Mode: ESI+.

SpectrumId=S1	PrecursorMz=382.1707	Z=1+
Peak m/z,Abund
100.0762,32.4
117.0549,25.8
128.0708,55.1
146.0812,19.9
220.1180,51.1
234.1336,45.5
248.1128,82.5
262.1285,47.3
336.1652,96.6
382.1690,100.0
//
Ion formula C15H28NO10+; adduct and structure open. Observed at 144 s.
Peaks:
  100.0762: C5H10NO+
  117.0549: C5H9O3+
  128.0708: C6H10NO2+
  146.0812: C6H12NO3+
  220.1180: C9H18NO5+
  234.1336: C10H20NO5+
  248.1128: C10H18NO6+
  262.1285: C11H20NO6+
  336.1652: C14H26NO8+ (loss of CH2O2)
  382.1690: C15H28NO10+ precursor

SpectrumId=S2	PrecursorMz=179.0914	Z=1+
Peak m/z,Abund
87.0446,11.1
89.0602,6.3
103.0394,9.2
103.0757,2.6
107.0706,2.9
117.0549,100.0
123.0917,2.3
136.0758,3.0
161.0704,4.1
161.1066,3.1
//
Ion C7H15O5+, likely [M+H]+ of C7H14O5; structure open. Observed at 141 s.
Ranked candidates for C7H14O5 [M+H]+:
  2-(2-hydroxyethoxy)ethyl 2-methoxyacetate, COCC(=O)OCCOCCO (17%)
  not listed (83%)
Peaks:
  87.0446: C4H7O2+ (loss of C3H8O3)
  89.0602: C4H9O2+ (loss of C3H6O3)
  103.0394: C4H7O3+ (loss of C3H8O2)
  117.0549: C5H9O3+ (loss of C2H6O2)

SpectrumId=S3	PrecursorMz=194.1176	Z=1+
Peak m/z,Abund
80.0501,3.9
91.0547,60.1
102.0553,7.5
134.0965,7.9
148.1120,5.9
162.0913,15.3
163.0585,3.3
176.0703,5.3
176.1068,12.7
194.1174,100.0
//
Ion C11H16NO2+, likely [M+H]+ of C11H15NO2; structure open. Observed at 140 s.
Peaks:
  80.0501: C5H6N+
  91.0547: C7H7+
  102.0553: C4H8NO2+ (loss of C7H8)
  134.0965: C9H12N+ (loss of C2H4O2)
  148.1120: C10H14N+ (loss of CH2O2)
  162.0913: C10H12NO+ (loss of CH4O)
  176.1068: C11H14NO+ (loss of H2O)
  194.1174: C11H16NO2+ precursor

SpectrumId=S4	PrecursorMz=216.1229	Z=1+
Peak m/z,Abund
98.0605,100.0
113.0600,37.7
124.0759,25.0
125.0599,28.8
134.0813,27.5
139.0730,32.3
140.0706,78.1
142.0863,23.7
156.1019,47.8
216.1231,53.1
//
Ion formula C10H18NO4+; adduct and structure open. Observed at 141 s.
Peaks:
  98.0605: C5H8NO+
  113.0600: C6H9O2+
  124.0759: C7H10NO+ (loss of C3H8O3)
  125.0599: C7H9O2+ (loss of C3H9NO2)
  134.0813: C5H12NO3+ (loss of C5H6O)
  140.0706: C7H10NO2+ (loss of C3H8O2)
  142.0863: C7H12NO2+ (loss of C3H6O2)
  156.1019: C8H14NO2+ (loss of C2H4O2)
  216.1231: C10H18NO4+ precursor

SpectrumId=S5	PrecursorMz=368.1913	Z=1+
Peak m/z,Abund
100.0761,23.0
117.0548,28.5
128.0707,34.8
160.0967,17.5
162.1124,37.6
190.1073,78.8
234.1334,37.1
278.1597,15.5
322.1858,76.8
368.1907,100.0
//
Ion C15H30NO9+, likely [M+H]+ of C15H29NO9; structure open. Observed at 145 s.
Peaks:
  100.0761: C5H10NO+
  117.0548: C5H9O3+
  128.0707: C6H10NO2+
  160.0967: C7H14NO3+
  162.1124: C7H16NO3+
  190.1073: C8H16NO4+
  234.1334: C10H20NO5+
  278.1597: C12H24NO6+ (loss of C3H6O3)
  322.1858: C14H28NO7+ (loss of CH2O2)
  368.1907: C15H30NO9+ precursor

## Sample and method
Source given for the study: environmental samples
Mass spectrometer: Q Exactive
Preparation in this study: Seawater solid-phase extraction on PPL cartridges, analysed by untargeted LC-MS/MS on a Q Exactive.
Extract: PPL solid-phase extraction
Material: coastal sea water DOM
Dataset: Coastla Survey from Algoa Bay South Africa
